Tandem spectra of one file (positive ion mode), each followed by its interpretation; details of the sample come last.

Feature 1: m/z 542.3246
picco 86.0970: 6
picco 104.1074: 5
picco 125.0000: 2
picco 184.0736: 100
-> Lipid: LPC 20:5 (C28H48NO7P, [M+H]+). Double-bond position and branching are not determined. It comes off at 1.9 min.
Peak assignments: m/z 86.0970 C5H12N+; m/z 104.1074 C5H14NO+; m/z 184.0736 C5H15NO4P+

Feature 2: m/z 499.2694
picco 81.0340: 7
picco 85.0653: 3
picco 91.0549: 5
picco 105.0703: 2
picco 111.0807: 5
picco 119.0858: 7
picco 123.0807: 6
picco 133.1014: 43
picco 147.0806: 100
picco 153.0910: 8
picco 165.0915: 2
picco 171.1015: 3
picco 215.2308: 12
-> Composition C29H39O7+; not identified further. Confidence 0.95. It comes off at 2.0 min.
Peak assignments: m/z 81.0340 C5H5O+; m/z 91.0549 C7H7+; m/z 111.0807 C7H11O+; m/z 119.0858 C9H11+; m/z 123.0807 C8H11O+; m/z 133.1014 C10H13+; m/z 147.0806 C10H11O+; m/z 153.0910 C9H13O2+

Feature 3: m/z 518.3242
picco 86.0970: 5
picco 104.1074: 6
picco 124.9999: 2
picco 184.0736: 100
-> Fragments are those of a lysophosphatidylcholine. Mass fits LPC 18:3, C26H48NO7P, as [M+H]+. Double-bond position and branching are not determined. It comes off at 2.0 min.
Peak assignments: m/z 86.0970 C5H12N+; m/z 104.1074 C5H14NO+; m/z 184.0736 C5H15NO4P+

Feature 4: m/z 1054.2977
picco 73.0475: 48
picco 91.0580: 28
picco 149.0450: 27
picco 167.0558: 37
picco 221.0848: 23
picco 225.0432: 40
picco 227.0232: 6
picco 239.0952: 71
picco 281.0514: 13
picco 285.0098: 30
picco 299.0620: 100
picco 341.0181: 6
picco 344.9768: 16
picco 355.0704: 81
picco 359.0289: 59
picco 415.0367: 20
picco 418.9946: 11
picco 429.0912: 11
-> Unknown. It comes off at 2.1 min.

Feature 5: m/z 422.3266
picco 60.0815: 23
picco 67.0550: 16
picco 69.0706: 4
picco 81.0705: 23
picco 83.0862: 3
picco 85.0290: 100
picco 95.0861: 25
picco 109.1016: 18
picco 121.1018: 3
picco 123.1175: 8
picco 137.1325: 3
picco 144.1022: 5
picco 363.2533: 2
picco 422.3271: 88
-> Lipid: CAR 18:3 (C25H43NO4, [M+H]+). It comes off at 2.1 min.
Peak assignments: m/z 60.0815 C3H10N+; m/z 67.0550 C5H7+; m/z 81.0705 C6H9+; m/z 85.0290 C4H5O2+; m/z 95.0861 C7H11+; m/z 109.1016 C8H13+; m/z 123.1175 C9H15+; m/z 144.1022 C7H14NO2+; m/z 422.3271 C25H44NO4+ (precursor)

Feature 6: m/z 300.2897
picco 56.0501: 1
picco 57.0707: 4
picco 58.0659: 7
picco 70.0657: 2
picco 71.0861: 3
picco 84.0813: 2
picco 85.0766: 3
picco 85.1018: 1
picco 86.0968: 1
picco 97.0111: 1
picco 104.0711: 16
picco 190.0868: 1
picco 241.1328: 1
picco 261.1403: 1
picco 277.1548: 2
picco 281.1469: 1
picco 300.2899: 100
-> Composition C18H38NO2+; not identified further. Confidence 1.00. It comes off at 2.1 min.
Ranked candidates: laurcetium, CCCCCCCCCCCC[N+](C)(C)CC(=O)OCC as [M]+ 6%; carboxymethyl-dimethyl-tetradecylazanium, CCCCCCCCCCCCCC[N+](C)(C)CC(=O)O as [M+H]+ 4%; none of these 90%
Peak assignments: m/z 57.0707 C4H9+; m/z 58.0659 C3H8N+; m/z 70.0657 C4H8N+; m/z 71.0861 C5H11+; m/z 84.0813 C5H10N+; m/z 85.1018 C6H13+; m/z 104.0711 C4H10NO2+; m/z 300.2899 C18H38NO2+ (precursor)

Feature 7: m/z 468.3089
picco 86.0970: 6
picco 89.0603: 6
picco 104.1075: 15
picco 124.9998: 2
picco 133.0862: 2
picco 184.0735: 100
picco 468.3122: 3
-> [M+H]+ of LPC 14:0, C22H46NO7P (rule-based lipid annotation). It comes off at 2.2 min.
Peak assignments: m/z 86.0970 C5H12N+; m/z 89.0603 C4H9O2+; m/z 104.1075 C5H14NO+; m/z 184.0735 C5H15NO4P+; m/z 468.3122 C22H47NO7P+ (precursor)

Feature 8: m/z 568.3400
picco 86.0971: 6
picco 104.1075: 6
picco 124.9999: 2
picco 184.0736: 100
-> Fragments are those of a lysophosphatidylcholine. Mass fits LPC 22:6, C30H50NO7P, as [M+H]+. Double-bond position and branching are not determined. It comes off at 2.2 min.
Peak assignments: m/z 86.0971 C5H12N+; m/z 104.1075 C5H14NO+; m/z 184.0736 C5H15NO4P+

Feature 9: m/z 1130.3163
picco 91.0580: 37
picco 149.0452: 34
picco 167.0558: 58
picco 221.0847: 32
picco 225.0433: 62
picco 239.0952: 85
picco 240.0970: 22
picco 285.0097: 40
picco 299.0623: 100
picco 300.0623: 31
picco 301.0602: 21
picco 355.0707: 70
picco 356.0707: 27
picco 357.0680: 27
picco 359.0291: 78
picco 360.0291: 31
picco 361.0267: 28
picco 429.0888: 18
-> Unassigned. It comes off at 2.3 min.

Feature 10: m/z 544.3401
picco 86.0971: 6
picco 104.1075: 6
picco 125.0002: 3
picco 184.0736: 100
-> LPC 20:4, C28H50NO7P, [M+H]+; lysophosphatidylcholine by its class-specific fragments. It comes off at 2.3 min.
Peak assignments: m/z 86.0971 C5H12N+; m/z 104.1075 C5H14NO+; m/z 184.0736 C5H15NO4P+

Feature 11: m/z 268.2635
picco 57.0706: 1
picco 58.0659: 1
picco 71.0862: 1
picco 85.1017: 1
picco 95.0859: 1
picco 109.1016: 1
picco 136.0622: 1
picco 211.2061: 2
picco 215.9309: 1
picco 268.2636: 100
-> Composition C17H34NO+; not identified further. Confidence 1.00. It comes off at 2.3 min.
Peak assignments: m/z 57.0706 C4H9+; m/z 58.0659 C3H8N+; m/z 71.0862 C5H11+; m/z 85.1017 C6H13+; m/z 95.0859 C7H11+; m/z 109.1016 C8H13+; m/z 211.2061 C14H27O+ (loss of C3H7N); m/z 268.2636 C17H34NO+ (precursor)

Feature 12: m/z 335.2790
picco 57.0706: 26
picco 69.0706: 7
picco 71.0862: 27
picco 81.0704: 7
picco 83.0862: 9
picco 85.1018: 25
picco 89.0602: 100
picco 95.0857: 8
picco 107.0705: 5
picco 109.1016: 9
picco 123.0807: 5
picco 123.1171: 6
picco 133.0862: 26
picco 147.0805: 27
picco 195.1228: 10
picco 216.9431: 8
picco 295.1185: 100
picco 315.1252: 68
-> C18H39O5+; most likely C18H38O5 as [M+H]+. No structure assigned. Confidence 0.92. It comes off at 2.4 min.
Ranked candidates for C18H38O5 [M+H]+: 2-[2-[2-(2-decoxyethoxy)ethoxy]ethoxy]ethanol, CCCCCCCCCCOCCOCCOCCOCCO 41%; none of these 59%
Peak assignments: m/z 57.0706 C4H9+; m/z 69.0706 C5H9+; m/z 71.0862 C5H11+; m/z 81.0704 C6H9+; m/z 83.0862 C6H11+; m/z 85.1018 C6H13+; m/z 95.0857 C7H11+; m/z 107.0705 C4H11O3+; m/z 109.1016 C8H13+; m/z 123.0807 C8H11O+; m/z 123.1171 C9H15+; m/z 195.1228 C8H19O5+

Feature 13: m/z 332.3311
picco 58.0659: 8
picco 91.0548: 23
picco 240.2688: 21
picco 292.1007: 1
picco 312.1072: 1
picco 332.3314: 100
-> Benzyl-dimethyl-tetradecylammonium, CCCCCCCCCCCCCC[N+](C)(C)Cc1ccccc1 or a close isomer (C23H42N, [M]+). Confidence 0.96. It comes off at 2.4 min.
Ranked candidates for C23H42N [M]+: Benzyl-dimethyl-tetradecylammonium, CCCCCCCCCCCCCC[N+](C)(C)Cc1ccccc1 96%; none of these 4%
Peak assignments: m/z 58.0659 C3H8N+; m/z 91.0548 C7H7+; m/z 240.2688 C16H34N+ (loss of C7H8); m/z 332.3314 C23H42N+ (precursor)

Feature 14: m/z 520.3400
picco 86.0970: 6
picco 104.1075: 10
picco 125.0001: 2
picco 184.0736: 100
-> LPC 18:2, C26H50NO7P, [M+H]+; lysophosphatidylcholine by its class-specific fragments. It comes off at 2.5 min.
Peak assignments: m/z 86.0970 C5H12N+; m/z 104.1075 C5H14NO+; m/z 184.0736 C5H15NO4P+

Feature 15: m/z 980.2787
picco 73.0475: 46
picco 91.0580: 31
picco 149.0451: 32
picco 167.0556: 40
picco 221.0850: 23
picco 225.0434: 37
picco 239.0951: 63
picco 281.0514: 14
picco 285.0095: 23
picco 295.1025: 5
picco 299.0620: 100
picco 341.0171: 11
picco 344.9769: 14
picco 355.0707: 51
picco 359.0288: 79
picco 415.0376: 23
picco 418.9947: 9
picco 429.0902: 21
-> Unknown. It comes off at 2.5 min.

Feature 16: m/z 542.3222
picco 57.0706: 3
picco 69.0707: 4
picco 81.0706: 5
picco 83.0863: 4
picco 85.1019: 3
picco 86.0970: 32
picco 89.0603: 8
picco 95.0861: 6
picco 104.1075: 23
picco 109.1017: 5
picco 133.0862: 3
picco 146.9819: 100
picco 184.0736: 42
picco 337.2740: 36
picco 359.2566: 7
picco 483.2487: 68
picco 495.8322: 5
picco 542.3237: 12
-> C26H50NNaO7P+; most likely C26H50NO7P as [M+Na]+. No structure assigned. Confidence 0.96. It comes off at 2.5 min.
Peak assignments: m/z 69.0707 C5H9+; m/z 81.0706 C6H9+; m/z 86.0970 C5H12N+; m/z 95.0861 C7H11+; m/z 104.1075 C5H14NO+; m/z 109.1017 C8H13+; m/z 146.9819 C2H5NaO4P+; m/z 359.2566 C21H36NaO3+; m/z 483.2487 C23H41NaO7P+ (loss of C3H9N); m/z 542.3237 C26H50NNaO7P+ (precursor)

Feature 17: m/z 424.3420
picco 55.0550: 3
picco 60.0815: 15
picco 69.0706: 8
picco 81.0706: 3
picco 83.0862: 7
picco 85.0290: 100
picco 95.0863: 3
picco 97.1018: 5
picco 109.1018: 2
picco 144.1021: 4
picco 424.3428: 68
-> Composition C25H46NO4+; not identified further. Confidence 1.00. It comes off at 2.5 min.
Peak assignments: m/z 60.0815 C3H10N+; m/z 69.0706 C5H9+; m/z 83.0862 C6H11+; m/z 85.0290 C4H5O2+; m/z 97.1018 C7H13+; m/z 144.1021 C7H14NO2+; m/z 424.3428 C25H46NO4+ (precursor)

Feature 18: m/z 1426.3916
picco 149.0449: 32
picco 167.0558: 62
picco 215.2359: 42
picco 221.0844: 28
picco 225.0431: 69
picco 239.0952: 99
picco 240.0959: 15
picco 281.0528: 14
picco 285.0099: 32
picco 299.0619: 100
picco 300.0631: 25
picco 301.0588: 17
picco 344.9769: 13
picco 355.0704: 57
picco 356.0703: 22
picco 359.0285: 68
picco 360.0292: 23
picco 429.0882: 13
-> Not annotated. It comes off at 2.5 min.

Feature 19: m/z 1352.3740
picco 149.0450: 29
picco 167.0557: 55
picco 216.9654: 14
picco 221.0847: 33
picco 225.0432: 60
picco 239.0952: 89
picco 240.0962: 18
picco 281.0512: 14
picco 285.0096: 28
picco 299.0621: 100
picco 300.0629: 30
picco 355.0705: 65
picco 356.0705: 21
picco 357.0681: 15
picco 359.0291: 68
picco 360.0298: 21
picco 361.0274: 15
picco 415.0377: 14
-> Not annotated. It comes off at 2.6 min.

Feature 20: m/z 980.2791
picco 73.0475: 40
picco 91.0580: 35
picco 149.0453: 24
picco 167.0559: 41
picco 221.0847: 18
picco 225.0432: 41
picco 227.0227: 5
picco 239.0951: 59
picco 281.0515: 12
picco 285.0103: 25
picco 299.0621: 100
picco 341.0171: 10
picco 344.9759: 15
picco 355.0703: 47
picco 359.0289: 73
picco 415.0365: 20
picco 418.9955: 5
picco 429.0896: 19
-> Unknown. It comes off at 2.7 min.

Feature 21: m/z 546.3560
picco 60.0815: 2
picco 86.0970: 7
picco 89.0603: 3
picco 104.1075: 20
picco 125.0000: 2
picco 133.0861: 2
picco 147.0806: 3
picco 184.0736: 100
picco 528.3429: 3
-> Fragments are those of a lysophosphatidylcholine. Mass fits LPC 20:3, C28H52NO7P, as [M+H]+. The chain is known only by its carbons and double bonds. It comes off at 2.7 min.
Peak assignments: m/z 86.0970 C5H12N+; m/z 104.1075 C5H14NO+; m/z 184.0736 C5H15NO4P+

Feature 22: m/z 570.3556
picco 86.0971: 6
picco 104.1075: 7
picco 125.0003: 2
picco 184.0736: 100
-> Lipid: LPC 22:5 (C30H52NO7P, [M+H]+). It comes off at 2.7 min.
Peak assignments: m/z 86.0971 C5H12N+; m/z 104.1075 C5H14NO+; m/z 184.0736 C5H15NO4P+

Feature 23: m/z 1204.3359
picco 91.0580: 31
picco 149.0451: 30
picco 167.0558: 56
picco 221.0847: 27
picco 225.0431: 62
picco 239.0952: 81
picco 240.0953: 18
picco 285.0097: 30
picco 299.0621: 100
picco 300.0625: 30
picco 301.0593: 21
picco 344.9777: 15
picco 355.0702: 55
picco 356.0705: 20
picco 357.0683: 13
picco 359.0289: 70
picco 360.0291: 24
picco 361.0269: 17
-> No annotation. It comes off at 2.8 min.

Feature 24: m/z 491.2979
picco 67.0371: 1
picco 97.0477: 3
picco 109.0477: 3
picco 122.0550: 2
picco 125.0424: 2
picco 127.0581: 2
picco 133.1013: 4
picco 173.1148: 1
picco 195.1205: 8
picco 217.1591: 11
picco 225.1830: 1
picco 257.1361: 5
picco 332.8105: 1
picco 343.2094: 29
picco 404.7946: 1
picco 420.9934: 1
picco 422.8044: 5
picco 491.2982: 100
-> No confident match or formula. It comes off at 2.9 min.

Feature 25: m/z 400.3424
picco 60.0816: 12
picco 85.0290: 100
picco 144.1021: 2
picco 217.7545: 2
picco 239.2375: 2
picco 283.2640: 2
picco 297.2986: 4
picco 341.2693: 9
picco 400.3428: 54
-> Composition C23H46NO4+; not identified further. Confidence 1.00. It comes off at 2.9 min.
Peak assignments: m/z 60.0816 C3H10N+; m/z 85.0290 C4H5O2+; m/z 341.2693 C20H37O4+ (loss of C3H9N); m/z 400.3428 C23H46NO4+ (precursor)

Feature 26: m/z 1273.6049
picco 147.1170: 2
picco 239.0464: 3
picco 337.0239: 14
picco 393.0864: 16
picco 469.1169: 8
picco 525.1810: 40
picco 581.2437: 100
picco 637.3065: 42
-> No annotation. It comes off at 3.1 min.

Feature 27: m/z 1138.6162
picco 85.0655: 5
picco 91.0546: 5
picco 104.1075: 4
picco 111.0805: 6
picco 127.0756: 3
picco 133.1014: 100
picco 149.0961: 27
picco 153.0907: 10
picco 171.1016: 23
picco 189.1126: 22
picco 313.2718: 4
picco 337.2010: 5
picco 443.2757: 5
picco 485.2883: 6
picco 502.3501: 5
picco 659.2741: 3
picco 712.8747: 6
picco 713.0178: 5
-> No confident match or formula. It comes off at 3.1 min.

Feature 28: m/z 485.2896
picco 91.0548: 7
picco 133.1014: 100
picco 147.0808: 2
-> [M+H]+ of C29H40O6; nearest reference CCCc1ccc(C2OC(C(O)CO)C3OC(c4ccc(CCC)cc4)OC(CCC)C3O2)cc1, or a close isomer. It comes off at 3.2 min.
Peak assignments: m/z 91.0548 C7H7+; m/z 133.1014 C10H13+; m/z 147.0808 C10H11O+

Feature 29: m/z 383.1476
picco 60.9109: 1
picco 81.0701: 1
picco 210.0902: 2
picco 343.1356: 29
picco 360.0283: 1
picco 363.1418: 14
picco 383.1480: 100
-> Unassigned. It comes off at 3.2 min.

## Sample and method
Species: Danio rerio
MS platform: Thermo Q Exactive HF-X Orbitrap
Study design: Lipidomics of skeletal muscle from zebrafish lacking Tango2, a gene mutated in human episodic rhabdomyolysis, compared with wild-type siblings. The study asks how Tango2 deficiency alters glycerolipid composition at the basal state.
Preparation in this study: Whole zebrafish (4 weeks) homogenized in MTBE/methanol/water; upper phase dried, reconstituted in IPA. Reversed-phase C18 UPLC, Q Exactive, positive/negative switching, data-dependent MS/MS; LipidSearch.
Material: muscle
Method: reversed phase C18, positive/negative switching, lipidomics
Time: 4 weeks
Genotype: tango2 mutant
Dataset: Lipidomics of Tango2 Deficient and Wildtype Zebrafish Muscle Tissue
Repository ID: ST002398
